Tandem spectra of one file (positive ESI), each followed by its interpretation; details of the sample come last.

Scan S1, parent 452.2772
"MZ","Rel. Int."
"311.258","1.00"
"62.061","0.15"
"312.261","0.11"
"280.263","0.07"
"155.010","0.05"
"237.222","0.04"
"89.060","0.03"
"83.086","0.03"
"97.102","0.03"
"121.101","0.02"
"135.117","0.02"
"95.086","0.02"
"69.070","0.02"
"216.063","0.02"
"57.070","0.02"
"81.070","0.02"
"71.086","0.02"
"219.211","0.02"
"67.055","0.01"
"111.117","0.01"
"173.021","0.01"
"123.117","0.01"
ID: LPE 16:1, C21H42NO7P, [M+H]+; lysophosphatidylethanolamine by its class-specific fragments. Elutes at 22.2 min.

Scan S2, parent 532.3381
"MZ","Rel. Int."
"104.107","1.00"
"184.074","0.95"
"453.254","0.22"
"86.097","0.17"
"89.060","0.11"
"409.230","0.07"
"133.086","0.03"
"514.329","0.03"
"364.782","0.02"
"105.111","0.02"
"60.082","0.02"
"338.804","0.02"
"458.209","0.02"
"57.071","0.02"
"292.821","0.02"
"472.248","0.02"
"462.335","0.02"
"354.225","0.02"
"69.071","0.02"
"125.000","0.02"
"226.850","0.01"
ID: Fragments are those of a lysophosphatidylcholine. Mass fits LPC 19:3, C27H50NO7P, as [M+H]+. Elutes at 22.2 min.

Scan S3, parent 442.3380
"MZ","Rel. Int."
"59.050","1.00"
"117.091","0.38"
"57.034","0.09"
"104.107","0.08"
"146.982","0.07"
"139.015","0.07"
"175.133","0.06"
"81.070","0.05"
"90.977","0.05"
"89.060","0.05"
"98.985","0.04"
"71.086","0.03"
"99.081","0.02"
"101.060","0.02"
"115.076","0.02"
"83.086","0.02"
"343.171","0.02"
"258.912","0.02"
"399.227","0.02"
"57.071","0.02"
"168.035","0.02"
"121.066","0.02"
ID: PPG (7), CC(O)COC(C)COC(C)COC(C)COC(C)COC(C)COC(C)CO or a close isomer (C21H44O8, [M+NH4]+). (p = 0.92). Elutes at 22.3 min.
Chance of each structure for C21H44O8 [M+NH4]+: PPG (7), CC(O)COC(C)COC(C)COC(C)COC(C)COC(C)COC(C)CO: 0.33; CC(O)COCC(C)OCC(C)OCC(C)OCC(C)OCC(C)OCC(C)O: 0.06; something else: 0.61

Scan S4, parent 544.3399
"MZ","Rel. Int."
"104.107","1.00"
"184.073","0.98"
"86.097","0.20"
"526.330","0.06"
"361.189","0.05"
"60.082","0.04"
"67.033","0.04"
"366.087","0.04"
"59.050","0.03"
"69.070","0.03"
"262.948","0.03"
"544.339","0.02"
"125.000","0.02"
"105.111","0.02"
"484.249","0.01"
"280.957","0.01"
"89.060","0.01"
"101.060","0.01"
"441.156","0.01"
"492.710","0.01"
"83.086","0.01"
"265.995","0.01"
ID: [M+H]+ of LPC 20:4, C28H50NO7P (rule-based lipid annotation). Elutes at 22.3 min.

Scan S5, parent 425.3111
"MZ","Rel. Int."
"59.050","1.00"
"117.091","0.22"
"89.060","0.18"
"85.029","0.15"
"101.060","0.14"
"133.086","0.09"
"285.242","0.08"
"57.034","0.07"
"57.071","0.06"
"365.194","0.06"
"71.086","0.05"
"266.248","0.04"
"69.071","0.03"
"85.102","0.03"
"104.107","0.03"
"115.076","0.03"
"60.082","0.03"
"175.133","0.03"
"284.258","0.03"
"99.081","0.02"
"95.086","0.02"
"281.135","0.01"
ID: PPG (7), CC(O)COC(C)COC(C)COC(C)COC(C)COC(C)COC(C)CO or a close isomer (C21H44O8, [M+H]+). (p = 0.92). Elutes at 22.3 min.
Chance of each structure for C21H44O8 [M+H]+: PPG (7), CC(O)COC(C)COC(C)COC(C)COC(C)COC(C)COC(C)CO: 0.36; CC(O)COCC(C)OCC(C)OCC(C)OCC(C)OCC(C)OCC(C)O: 0.03; something else: 0.61

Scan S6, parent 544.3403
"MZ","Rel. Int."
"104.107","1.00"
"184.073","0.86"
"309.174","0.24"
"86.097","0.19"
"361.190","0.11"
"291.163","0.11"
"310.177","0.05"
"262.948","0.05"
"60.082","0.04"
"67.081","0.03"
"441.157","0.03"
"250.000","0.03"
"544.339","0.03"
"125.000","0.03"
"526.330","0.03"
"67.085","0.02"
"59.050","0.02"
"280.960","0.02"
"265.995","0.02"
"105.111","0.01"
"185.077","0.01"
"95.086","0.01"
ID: Fragments are those of a lysophosphatidylcholine. Mass fits LPC 20:4, C28H50NO7P, as [M+H]+. The chain is known only by its carbons and double bonds. Elutes at 22.4 min.

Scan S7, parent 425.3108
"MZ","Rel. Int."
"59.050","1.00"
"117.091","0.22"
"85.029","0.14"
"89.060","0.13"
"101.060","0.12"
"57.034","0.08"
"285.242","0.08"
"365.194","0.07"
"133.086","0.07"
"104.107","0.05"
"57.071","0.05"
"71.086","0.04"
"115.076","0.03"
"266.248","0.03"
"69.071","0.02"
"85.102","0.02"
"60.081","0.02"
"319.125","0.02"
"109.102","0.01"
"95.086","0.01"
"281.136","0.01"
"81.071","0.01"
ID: PPG (7), CC(O)COC(C)COC(C)COC(C)COC(C)COC(C)COC(C)CO or a close isomer (C21H44O8, [M+H]+). (p = 0.92). Elutes at 22.4 min.
Chance of each structure for C21H44O8 [M+H]+: PPG (7), CC(O)COC(C)COC(C)COC(C)COC(C)COC(C)COC(C)CO: 0.36; CC(O)COCC(C)OCC(C)OCC(C)OCC(C)OCC(C)OCC(C)O: 0.03; something else: 0.61

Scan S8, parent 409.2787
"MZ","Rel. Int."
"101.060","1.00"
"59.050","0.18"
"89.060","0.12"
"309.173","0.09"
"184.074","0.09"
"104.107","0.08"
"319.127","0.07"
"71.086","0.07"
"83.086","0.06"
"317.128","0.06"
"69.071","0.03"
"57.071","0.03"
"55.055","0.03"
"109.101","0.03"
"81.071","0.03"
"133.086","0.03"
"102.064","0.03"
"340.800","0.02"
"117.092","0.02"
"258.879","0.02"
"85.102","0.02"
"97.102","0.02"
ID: Likely formula C20H40O8 ([M+H]+, ion C20H41O8+). (p = 0.92). Elutes at 22.6 min.

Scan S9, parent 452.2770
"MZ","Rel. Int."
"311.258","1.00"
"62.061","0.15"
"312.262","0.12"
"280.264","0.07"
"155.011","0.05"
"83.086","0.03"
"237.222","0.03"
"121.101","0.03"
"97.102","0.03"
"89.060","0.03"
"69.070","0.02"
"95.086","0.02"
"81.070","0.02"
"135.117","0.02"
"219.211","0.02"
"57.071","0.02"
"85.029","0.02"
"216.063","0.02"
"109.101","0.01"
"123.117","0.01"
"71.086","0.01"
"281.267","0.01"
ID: Lipid: LPE 16:1 (C21H42NO7P, [M+H]+). Double-bond position and branching are not determined. Elutes at 22.6 min.

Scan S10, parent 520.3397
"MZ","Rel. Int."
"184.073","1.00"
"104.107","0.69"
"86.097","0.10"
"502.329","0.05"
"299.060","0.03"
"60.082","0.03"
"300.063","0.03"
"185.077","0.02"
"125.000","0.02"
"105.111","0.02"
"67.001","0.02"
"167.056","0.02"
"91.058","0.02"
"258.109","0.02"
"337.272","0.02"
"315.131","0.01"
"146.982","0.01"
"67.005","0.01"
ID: lysophosphatidylcholine; LPC 18:2; C26H50NO7P; [M+H]+. Elutes at 22.6 min.

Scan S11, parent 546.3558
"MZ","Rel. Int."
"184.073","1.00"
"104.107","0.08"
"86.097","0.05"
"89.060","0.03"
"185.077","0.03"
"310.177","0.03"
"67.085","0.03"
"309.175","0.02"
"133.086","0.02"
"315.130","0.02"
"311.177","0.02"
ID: Level 3: LPC 20:3 | C28H52NO7P | [M+H]+. Elutes at 22.6 min.

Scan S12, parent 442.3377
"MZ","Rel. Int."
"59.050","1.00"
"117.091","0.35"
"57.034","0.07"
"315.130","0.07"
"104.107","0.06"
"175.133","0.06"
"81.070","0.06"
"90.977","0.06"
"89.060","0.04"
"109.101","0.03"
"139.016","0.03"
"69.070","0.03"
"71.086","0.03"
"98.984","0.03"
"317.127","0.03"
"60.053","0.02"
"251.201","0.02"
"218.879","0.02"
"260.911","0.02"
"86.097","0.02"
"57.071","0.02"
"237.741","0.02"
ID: PPG (7), CC(O)COC(C)COC(C)COC(C)COC(C)COC(C)COC(C)CO or a close isomer (C21H44O8, [M+NH4]+). Likely class: Organooxygen compounds. (p = 0.90). Elutes at 22.7 min.
Chance of each structure for C21H44O8 [M+NH4]+: PPG (7), CC(O)COC(C)COC(C)COC(C)COC(C)COC(C)COC(C)CO: 0.33; CC(O)COCC(C)OCC(C)OCC(C)OCC(C)OCC(C)OCC(C)O: 0.06; something else: 0.61

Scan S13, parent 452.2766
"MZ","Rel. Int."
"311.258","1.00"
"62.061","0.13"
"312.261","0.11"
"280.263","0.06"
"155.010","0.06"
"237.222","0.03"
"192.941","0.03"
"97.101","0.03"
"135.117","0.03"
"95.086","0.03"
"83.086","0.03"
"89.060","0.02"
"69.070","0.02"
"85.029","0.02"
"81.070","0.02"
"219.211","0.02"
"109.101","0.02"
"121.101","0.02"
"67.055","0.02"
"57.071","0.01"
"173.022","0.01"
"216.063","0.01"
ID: Level 3: LPE 16:1 | C21H42NO7P | [M+H]+. Elutes at 22.8 min.

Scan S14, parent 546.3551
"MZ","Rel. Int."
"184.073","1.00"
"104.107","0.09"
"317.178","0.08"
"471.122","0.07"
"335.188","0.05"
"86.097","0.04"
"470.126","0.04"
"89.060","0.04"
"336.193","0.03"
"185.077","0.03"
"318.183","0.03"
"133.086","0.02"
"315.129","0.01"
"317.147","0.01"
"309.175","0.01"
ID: Lipid: LPC 20:3 (C28H52NO7P, [M+H]+). Elutes at 22.8 min.

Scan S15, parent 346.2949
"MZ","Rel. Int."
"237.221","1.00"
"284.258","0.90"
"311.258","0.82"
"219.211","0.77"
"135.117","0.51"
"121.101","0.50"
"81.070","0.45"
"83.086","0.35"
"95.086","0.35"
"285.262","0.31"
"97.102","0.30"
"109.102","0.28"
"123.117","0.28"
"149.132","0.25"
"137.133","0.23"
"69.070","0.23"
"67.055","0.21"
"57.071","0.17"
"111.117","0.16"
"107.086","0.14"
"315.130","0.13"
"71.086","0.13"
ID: The ion is C19H40NO4+. (p = 1.00). Elutes at 22.8 min.

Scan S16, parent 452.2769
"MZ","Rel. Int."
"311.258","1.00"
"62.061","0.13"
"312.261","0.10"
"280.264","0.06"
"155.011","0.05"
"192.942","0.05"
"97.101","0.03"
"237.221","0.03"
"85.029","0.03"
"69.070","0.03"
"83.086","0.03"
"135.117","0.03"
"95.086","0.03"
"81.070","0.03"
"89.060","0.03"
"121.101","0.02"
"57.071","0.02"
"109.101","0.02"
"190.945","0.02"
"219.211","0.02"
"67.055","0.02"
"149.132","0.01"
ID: LPE 16:1, C21H42NO7P, [M+H]+; lysophosphatidylethanolamine by its class-specific fragments. Elutes at 22.9 min.

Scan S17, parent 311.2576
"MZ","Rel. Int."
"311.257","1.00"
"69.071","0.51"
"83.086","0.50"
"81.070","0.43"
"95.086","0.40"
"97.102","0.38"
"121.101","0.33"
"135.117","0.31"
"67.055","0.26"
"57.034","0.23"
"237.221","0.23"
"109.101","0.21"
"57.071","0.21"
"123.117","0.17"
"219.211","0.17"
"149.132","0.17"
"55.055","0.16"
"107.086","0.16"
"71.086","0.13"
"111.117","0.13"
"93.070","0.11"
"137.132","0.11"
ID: The ion is C19H35O3+. Possibly formed in the source. (p = 1.00). Elutes at 22.9 min.

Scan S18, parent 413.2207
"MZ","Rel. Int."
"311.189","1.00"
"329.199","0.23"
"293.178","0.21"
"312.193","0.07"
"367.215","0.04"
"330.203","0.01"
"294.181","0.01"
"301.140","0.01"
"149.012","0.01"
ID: Unknown. Elutes at 22.9 min.

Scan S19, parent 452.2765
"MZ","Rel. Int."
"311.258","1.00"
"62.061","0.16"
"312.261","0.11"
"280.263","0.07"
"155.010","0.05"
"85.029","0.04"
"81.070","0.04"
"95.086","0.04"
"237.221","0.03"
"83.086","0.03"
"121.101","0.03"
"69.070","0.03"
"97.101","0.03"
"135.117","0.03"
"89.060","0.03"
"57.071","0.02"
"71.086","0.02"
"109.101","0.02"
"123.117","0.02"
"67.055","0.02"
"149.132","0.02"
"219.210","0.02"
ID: LPE 16:1, C21H42NO7P, [M+H]+; lysophosphatidylethanolamine by its class-specific fragments. Elutes at 23.0 min.

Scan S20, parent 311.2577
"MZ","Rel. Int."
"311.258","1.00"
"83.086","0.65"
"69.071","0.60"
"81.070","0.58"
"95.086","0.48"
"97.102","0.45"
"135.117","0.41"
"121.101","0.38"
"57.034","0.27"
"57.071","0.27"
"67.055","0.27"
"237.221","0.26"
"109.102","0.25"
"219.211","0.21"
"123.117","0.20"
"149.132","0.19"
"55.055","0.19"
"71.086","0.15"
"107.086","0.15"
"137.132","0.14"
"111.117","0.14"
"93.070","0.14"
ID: The ion is C19H35O3+. Possibly formed in the source. (p = 1.00). Elutes at 23.0 min.

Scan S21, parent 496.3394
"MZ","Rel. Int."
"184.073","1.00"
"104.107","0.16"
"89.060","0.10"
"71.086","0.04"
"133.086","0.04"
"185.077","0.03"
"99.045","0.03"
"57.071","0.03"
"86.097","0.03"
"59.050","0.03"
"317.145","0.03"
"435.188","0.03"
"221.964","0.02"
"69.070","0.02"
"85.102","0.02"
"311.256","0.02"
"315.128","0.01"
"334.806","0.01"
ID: lysophosphatidylcholine; LPC 16:0; C24H50NO7P; [M+H]+. Elutes at 23.0 min.

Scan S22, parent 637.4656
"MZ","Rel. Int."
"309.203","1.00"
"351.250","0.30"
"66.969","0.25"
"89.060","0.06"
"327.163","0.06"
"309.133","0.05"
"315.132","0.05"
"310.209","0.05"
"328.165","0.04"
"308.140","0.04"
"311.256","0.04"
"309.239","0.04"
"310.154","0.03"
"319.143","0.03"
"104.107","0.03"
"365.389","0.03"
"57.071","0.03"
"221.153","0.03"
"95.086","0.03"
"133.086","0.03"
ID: Not annotated. Elutes at 23.0 min.

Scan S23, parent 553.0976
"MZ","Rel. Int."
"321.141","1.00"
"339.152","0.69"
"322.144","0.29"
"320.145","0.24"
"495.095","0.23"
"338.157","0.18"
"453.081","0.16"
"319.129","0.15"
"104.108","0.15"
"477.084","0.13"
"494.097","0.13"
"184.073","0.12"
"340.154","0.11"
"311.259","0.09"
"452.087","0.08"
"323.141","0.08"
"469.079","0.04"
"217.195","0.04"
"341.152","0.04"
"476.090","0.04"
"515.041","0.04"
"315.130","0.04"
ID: Unknown. Elutes at 23.0 min.

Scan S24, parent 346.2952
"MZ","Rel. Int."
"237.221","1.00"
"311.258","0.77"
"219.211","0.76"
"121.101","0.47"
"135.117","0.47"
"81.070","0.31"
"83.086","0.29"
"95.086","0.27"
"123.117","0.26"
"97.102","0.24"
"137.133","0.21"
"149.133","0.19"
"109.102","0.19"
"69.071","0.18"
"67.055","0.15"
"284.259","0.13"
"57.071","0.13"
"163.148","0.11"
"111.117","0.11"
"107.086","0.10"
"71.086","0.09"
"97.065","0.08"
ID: Likely formula C19H36O4 ([M+NH4]+, ion C19H40NO4+). (p = 0.99). Elutes at 23.0 min.

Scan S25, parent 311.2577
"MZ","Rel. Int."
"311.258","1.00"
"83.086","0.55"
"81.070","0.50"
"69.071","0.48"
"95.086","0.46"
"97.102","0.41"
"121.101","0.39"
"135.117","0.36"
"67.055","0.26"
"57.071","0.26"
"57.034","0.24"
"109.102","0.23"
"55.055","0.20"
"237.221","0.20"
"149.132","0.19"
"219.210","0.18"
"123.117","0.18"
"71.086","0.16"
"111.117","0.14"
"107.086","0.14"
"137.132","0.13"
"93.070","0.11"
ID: The ion is C19H35O3+. (p = 1.00). Elutes at 23.1 min.

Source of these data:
Source: Bathymodiolus puteoserpentis
Acquired on: Q Exactive
Preparation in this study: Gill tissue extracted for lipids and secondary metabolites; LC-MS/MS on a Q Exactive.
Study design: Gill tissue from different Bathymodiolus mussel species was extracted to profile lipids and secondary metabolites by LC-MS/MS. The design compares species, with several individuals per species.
Run details: material: gill tissue
Study: Bathymodiolus comp
Keywords: metabolomics
